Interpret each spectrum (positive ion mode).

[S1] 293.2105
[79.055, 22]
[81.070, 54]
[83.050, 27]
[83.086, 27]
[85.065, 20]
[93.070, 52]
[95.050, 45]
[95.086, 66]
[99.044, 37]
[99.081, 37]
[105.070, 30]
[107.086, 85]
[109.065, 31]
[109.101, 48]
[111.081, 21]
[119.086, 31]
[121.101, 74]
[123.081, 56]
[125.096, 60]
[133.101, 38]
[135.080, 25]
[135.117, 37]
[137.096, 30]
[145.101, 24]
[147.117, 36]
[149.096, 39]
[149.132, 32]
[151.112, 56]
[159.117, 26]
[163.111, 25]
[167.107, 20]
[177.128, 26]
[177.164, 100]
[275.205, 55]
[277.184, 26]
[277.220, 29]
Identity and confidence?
No annotation. Retention 4.6 min.

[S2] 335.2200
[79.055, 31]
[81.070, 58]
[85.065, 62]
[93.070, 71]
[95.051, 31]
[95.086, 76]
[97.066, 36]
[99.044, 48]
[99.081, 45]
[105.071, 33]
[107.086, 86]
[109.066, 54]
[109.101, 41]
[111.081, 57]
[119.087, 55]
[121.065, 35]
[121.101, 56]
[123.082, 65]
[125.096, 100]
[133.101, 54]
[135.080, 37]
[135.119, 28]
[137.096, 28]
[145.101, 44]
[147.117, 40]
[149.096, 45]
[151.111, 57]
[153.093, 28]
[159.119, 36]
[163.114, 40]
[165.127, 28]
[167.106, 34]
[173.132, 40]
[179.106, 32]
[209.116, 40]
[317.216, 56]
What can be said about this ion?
No confident match or formula. Retention 4.6 min.

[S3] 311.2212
[81.070, 52] C6H9+
[83.050, 23] C5H7O+
[83.086, 29] C6H11+
[85.065, 25] C5H9O+
[93.070, 57] C7H9+
[95.050, 23] C6H7O+
[95.086, 63] C7H11+
[97.065, 25] C6H9O+
[99.044, 55] C5H7O2+
[99.081, 38] C6H11O+
[101.061, 37]
[107.049, 25] C7H7O+
[107.086, 47] C8H11+
[109.101, 55] C8H13+
[111.044, 44] C6H7O2+
[111.081, 28] C7H11O+
[119.087, 31]
[121.101, 37]
[123.080, 35]
[125.096, 50]
[127.112, 93] C8H15O+
[133.101, 30] C10H13+
[135.118, 25]
[137.096, 30] C9H13O+
[139.112, 23] C9H15O+
[147.117, 27] C11H15+
[149.096, 22]
[149.132, 28] C11H17+
[151.112, 26] C10H15O+
[155.107, 100] C9H15O2+
[165.127, 40] C11H17O+
[209.117, 27] C12H17O3+
[251.200, 25] C16H27O2+ loss of C2H4O2
[275.200, 51] C18H27O2+ loss of 2 H2O
[293.210, 71] C18H29O3+ loss of H2O
[311.226, 28]
Annotation?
Composition C18H31O4+; not identified further. Estimated probability 1.00. Retention 4.6 min.

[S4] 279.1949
[79.055, 25] C6H7+
[81.070, 89] C6H9+
[83.086, 31] C6H11+
[91.055, 24] C7H7+
[93.070, 68] C7H9+
[95.086, 100] C7H11+
[97.065, 40] C6H9O+
[99.082, 39]
[105.070, 40] C8H9+
[107.086, 70] C8H11+
[109.065, 64] C7H9O+
[109.101, 70] C8H13+
[111.081, 39] C7H11O+
[111.117, 56] C8H15+
[119.086, 44] C9H11+
[121.101, 65]
[123.082, 29]
[123.117, 35] C9H15+
[125.060, 99] C7H9O2+
[125.096, 31]
[127.112, 51]
[133.065, 39]
[133.101, 36] C10H13+
[135.117, 52] C10H15+
[137.098, 34]
[147.117, 30] C11H15+
[149.023, 48]
[149.098, 24]
[149.132, 41] C11H17+
[151.114, 31]
[161.132, 25] C12H17+
[163.112, 29]
[165.091, 48] C10H13O2+
[183.102, 29] C10H15O3+ loss of C7H12
[195.104, 29]
[261.185, 35] C17H25O2+ loss of H2O
Annotation?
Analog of b-Caryophyllene oxide (C=C1CCC2OC2(C)CCC2C1CC2(C)C); mass difference +58.0055, +C2H2O2. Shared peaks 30, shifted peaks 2. That gives C17H26O3 ([M+H]+). The link is tentative. Retention 4.6 min.

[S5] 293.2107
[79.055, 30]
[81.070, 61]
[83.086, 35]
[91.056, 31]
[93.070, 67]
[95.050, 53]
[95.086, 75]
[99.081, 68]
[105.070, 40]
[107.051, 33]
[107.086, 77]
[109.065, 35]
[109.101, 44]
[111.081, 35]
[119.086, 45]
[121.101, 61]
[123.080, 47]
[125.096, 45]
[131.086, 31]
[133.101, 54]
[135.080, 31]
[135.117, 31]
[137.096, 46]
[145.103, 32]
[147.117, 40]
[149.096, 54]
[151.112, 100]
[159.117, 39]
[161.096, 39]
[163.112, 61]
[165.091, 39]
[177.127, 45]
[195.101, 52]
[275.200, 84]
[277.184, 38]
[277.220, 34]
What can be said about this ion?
Unknown. Retention 4.7 min.

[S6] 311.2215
[79.055, 21] C6H7+
[81.070, 64] C6H9+
[83.086, 34] C6H11+
[87.045, 51] C4H7O2+
[93.070, 60] C7H9+
[95.049, 32] C6H7O+
[95.086, 100] C7H11+
[97.065, 28] C6H9O+
[97.102, 25] C7H13+
[99.044, 67] C5H7O2+
[99.081, 37] C6H11O+
[105.071, 23]
[107.086, 54] C8H11+
[109.065, 23] C7H9O+
[109.101, 68] C8H13+
[111.082, 32]
[115.039, 40] C5H7O3+
[119.086, 36] C9H11+
[121.101, 49]
[123.080, 39]
[125.096, 45]
[127.112, 65] C8H15O+
[133.101, 44] C10H13+
[135.117, 28] C10H15+
[137.098, 37]
[139.113, 21]
[147.117, 24] C11H15+
[149.096, 21]
[149.132, 28] C11H17+
[151.112, 34] C10H15O+
[155.106, 94] C9H15O2+
[163.112, 24] C11H15O+
[163.148, 27] C12H19+
[165.127, 31] C11H17O+
[275.200, 46] C18H27O2+ loss of 2 H2O
[293.210, 82] C18H29O3+ loss of H2O
Which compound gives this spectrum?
Composition C18H31O4+; not identified further. Estimated probability 1.00. Retention 4.7 min.

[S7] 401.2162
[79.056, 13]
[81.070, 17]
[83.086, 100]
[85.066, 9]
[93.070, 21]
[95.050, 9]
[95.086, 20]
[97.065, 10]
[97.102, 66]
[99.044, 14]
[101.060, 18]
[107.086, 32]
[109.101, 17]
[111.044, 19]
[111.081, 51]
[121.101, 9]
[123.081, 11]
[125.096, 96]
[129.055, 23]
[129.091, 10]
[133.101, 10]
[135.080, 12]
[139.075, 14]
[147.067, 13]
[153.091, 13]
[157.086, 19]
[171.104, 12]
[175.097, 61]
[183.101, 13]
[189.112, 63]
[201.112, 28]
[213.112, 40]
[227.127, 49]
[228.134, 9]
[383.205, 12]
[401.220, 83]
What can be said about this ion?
Unknown. Retention 4.8 min.

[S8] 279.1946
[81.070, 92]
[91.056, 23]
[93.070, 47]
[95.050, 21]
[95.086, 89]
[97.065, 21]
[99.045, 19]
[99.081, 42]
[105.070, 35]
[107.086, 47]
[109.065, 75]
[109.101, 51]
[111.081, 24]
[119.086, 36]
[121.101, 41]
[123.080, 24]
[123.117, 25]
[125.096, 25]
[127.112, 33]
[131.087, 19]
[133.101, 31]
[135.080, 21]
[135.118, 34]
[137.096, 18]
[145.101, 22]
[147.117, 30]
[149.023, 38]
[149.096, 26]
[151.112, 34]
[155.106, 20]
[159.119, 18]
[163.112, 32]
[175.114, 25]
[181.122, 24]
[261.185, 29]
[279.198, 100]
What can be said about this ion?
Unassigned. Retention 4.8 min.

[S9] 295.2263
[79.055, 12] C6H7+
[81.070, 32] C6H9+
[83.086, 12] C6H11+
[93.070, 23] C7H9+
[95.050, 10] C6H7O+
[95.086, 33] C7H11+
[97.102, 13] C7H13+
[99.081, 18] C6H11O+
[105.070, 14] C8H9+
[107.086, 25] C8H11+
[109.065, 11] C7H9O+
[109.101, 28] C8H13+
[111.081, 13] C7H11O+
[119.086, 15] C9H11+
[121.101, 20]
[123.081, 11]
[123.117, 9] C9H15+
[125.096, 22]
[133.065, 100] C9H9O+
[133.101, 16] C10H13+
[135.080, 9]
[135.117, 16] C10H15+
[137.096, 10] C9H13O+
[139.112, 11] C9H15O+
[145.101, 9] C11H13+
[147.117, 10] C11H15+
[149.096, 13]
[149.132, 9] C11H17+
[151.112, 25] C10H15O+
[153.091, 13] C9H13O2+
[167.107, 20] C10H15O2+
[195.101, 17] C11H15O3+
[277.184, 12]
[277.220, 36]
[278.223, 11]
[279.236, 12]
Best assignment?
Likely formula C18H30O3 ([M+H]+, ion C18H31O3+). Estimated probability 0.92. Retention 4.8 min.

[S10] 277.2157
[79.055, 28] C6H7+
[81.070, 100] C6H9+
[83.087, 20]
[91.055, 35] C7H7+
[93.070, 73] C7H9+
[95.051, 23]
[95.086, 100] C7H11+
[99.044, 19]
[99.081, 37] C6H11O+
[105.070, 48] C8H9+
[107.086, 67] C8H11+
[109.065, 31] C7H9O+
[109.102, 61] C8H13+
[111.082, 21]
[117.070, 25] C9H9+
[119.086, 43] C9H11+
[121.101, 57]
[123.081, 35]
[123.117, 31] C9H15+
[125.096, 22]
[131.086, 22] C10H11+
[133.101, 51] C10H13+
[135.081, 30]
[135.117, 48] C10H15+
[145.101, 33] C11H13+
[147.117, 34] C11H15+
[149.023, 42]
[149.098, 36]
[149.134, 37]
[151.112, 35] C10H15O+
[161.132, 24] C12H17+
[163.112, 25] C11H15O+
[173.132, 23]
[179.106, 21]
[233.133, 30]
[259.169, 23]
What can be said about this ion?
Tentative: FA 18:4 (C18H28O2, [M+H]+). Retention 4.9 min.

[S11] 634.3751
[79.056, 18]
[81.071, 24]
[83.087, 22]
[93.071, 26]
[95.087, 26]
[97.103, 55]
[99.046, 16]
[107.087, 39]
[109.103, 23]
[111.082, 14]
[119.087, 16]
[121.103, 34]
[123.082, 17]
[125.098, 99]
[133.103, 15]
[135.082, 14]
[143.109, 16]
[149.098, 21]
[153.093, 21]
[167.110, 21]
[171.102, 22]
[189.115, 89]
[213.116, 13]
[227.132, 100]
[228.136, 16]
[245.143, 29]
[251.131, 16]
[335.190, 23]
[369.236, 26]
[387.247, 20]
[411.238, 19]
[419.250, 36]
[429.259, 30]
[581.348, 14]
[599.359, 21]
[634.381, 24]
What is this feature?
Unknown. Retention 4.9 min.

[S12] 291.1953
[81.071, 23]
[85.065, 12] C5H9O+
[93.070, 25] C7H9+
[95.049, 29] C6H7O+
[95.086, 28] C7H11+
[97.066, 12]
[99.044, 16] C5H7O2+
[99.081, 22] C6H11O+
[105.070, 17] C8H9+
[107.051, 15]
[107.086, 25] C8H11+
[109.065, 20] C7H9O+
[109.101, 20] C8H13+
[111.081, 12] C7H11O+
[119.086, 19] C9H11+
[121.101, 18]
[123.080, 21]
[125.096, 14]
[127.112, 17] C8H15O+
[131.085, 14] C10H11+
[133.101, 16] C10H13+
[135.080, 18]
[137.098, 17]
[145.101, 14] C11H13+
[147.117, 16] C11H15+
[149.096, 23]
[151.111, 41] C10H15O+
[153.091, 12] C9H13O2+
[161.096, 13] C11H13O+
[163.111, 20] C11H15O+
[177.130, 14]
[187.112, 19] C13H15O+
[193.122, 16] C12H17O2+ loss of C6H10O
[273.184, 22] C18H25O2+ loss of H2O
[275.205, 23]
[291.195, 100] C18H27O3+ precursor
Identity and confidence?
Composition C18H27O3+; not identified further. Estimated probability 1.00. Retention 5.0 min.

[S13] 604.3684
[79.055, 8] C6H7+
[81.070, 15] C6H9+
[83.086, 20] C6H11+
[93.070, 12] C7H9+
[95.086, 14] C7H11+
[97.102, 36] C7H13+
[107.086, 21] C8H11+
[109.101, 25] C8H13+
[111.081, 11] C7H11O+
[119.086, 7] C9H11+
[121.101, 8]
[123.081, 9]
[123.117, 8] C9H15+
[125.096, 59]
[126.099, 7]
[133.103, 9]
[135.080, 9]
[153.091, 14] C9H13O2+
[171.102, 13] C9H15O3+
[175.099, 10]
[189.112, 57] C9H17O4+
[213.115, 19] C14H15NO+•
[227.127, 100] C12H19O4+
[228.131, 17]
[245.138, 14] C12H21O5+
[383.205, 12] C20H31O7+
[387.239, 7] C20H35O7+
[397.220, 23]
[398.224, 8]
[399.237, 34] C21H35O7+
[400.241, 8]
[401.224, 13]
[413.254, 9] C22H37O7+
[415.231, 22]
[569.331, 24] C30H49O10+ loss of H2O + NH3
[570.334, 11]
Best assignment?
Likely formula C30H50O11 ([M+NH4]+, ion C30H54NO11+). Class: Glycerolipids. Estimated probability 0.96. Retention 5.0 min.

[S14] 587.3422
[79.055, 10] C6H7+
[81.070, 19] C6H9+
[83.050, 10] C5H7O+
[83.086, 27] C6H11+
[93.070, 19] C7H9+
[95.050, 9] C6H7O+
[95.086, 19] C7H11+
[97.102, 45] C7H13+
[107.086, 28] C8H11+
[109.101, 35] C8H13+
[111.081, 16] C7H11O+
[119.086, 9] C9H11+
[121.101, 11]
[123.081, 13]
[123.117, 10] C9H15+
[125.096, 80]
[133.101, 10] C10H13+
[135.080, 12]
[137.096, 9] C9H13O+
[143.108, 14]
[153.091, 17] C9H13O2+
[171.104, 14]
[175.099, 13]
[189.112, 67] C9H17O4+
[213.112, 24] C11H17O4+
[227.127, 100] C12H19O4+
[228.131, 15]
[245.142, 14]
[381.237, 10]
[383.205, 12] C20H31O7+
[397.222, 21] C21H33O7+
[399.238, 37] C21H35O7+
[400.242, 10]
[401.226, 13]
[415.232, 17] C21H35O8+
[569.331, 22] C30H49O10+ loss of H2O
Which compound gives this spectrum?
Composition C30H51O11+; not identified further. This ion alone may not settle the call. Estimated probability 0.94. Retention 5.0 min.

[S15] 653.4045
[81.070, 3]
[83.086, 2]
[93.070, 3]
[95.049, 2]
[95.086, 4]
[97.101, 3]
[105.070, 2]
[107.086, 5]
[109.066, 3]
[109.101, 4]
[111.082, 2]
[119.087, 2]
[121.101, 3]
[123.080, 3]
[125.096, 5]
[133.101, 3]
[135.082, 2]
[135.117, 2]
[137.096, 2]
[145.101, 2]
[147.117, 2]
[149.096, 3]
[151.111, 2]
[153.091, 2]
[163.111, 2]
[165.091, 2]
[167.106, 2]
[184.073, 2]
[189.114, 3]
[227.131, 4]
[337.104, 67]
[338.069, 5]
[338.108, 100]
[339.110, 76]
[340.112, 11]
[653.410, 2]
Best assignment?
Unassigned. Retention 5.0 min.

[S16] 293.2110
[79.056, 6]
[81.070, 15] C6H9+
[83.086, 6] C6H11+
[93.070, 12] C7H9+
[95.050, 17] C6H7O+
[95.086, 15] C7H11+
[97.065, 5] C6H9O+
[99.044, 6] C5H7O2+
[99.081, 12] C6H11O+
[105.070, 7] C8H9+
[107.086, 11] C8H11+
[109.065, 7] C7H9O+
[109.101, 10] C8H13+
[111.081, 6] C7H11O+
[119.086, 8] C9H11+
[121.101, 9]
[123.080, 8]
[125.096, 8]
[131.086, 5] C10H11+
[133.101, 9] C10H13+
[135.080, 5]
[135.117, 7] C10H15+
[137.096, 8] C9H13O+
[145.103, 6]
[147.117, 7] C11H15+
[149.060, 10] C9H9O2+
[149.096, 9]
[151.112, 33] C10H15O+
[163.111, 6] C11H15O+
[165.127, 6] C11H17O+
[177.127, 6] C12H17O+
[195.138, 6] C12H19O2+ loss of C6H10O
[275.200, 11] C18H27O2+ loss of H2O
[277.184, 6]
[277.220, 17]
[293.210, 100] C18H29O3+ precursor
Best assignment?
Composition C18H29O3+; not identified further. Class: Fatty Acyls. Estimated probability 1.00. Retention 5.1 min.

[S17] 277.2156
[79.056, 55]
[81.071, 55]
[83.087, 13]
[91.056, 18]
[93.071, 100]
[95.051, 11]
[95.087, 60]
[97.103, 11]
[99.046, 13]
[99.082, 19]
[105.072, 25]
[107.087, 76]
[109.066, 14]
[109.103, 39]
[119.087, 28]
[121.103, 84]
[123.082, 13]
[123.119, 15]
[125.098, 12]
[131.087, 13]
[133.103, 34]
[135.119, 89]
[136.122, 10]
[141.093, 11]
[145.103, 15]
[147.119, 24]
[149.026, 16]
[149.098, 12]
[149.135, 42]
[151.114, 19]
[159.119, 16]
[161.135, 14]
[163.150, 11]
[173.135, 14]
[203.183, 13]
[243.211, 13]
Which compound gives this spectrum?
No annotation. Retention 5.1 min.

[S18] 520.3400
[81.070, 7] C6H9+
[83.086, 3]
[86.097, 16] C5H12N+
[93.070, 6] C7H9+
[95.049, 4]
[95.086, 7] C7H11+
[97.102, 5] C7H13+
[99.044, 3]
[104.107, 64] C5H14NO+
[105.034, 4]
[105.070, 4]
[105.110, 3]
[107.086, 8] C8H11+
[109.065, 3]
[109.101, 7] C8H13+
[119.086, 4] C9H11+
[121.101, 4]
[123.080, 4]
[125.000, 7] C2H6O4P+
[125.096, 9]
[127.112, 3]
[133.101, 3]
[135.080, 3]
[147.117, 3]
[149.060, 13] C9H9O2+
[149.096, 4]
[163.075, 10] C10H11O2+
[163.112, 3]
[184.073, 100] C5H15NO4P+
[185.077, 5]
[189.112, 4]
[227.127, 5] C12H19O4+
[347.219, 3]
[502.327, 6] C26H49NO6P+ loss of H2O
[503.336, 3]
[520.340, 21] C26H51NO7P+ precursor
Identity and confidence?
Level 3: LPC 18:2 | C26H50NO7P | [M+H]+. Retention 5.2 min.

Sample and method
Source given for the study: drinking fountain
Mass spectrometer: Q Exactive
Preparation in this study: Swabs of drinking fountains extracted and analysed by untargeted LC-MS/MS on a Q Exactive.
Setting: public drinking fountain
Material: drinking fountain swab
Title: Wide MS Course Human Habitat Group 5
Tags: Metabolomics, Meta-metabolimcs
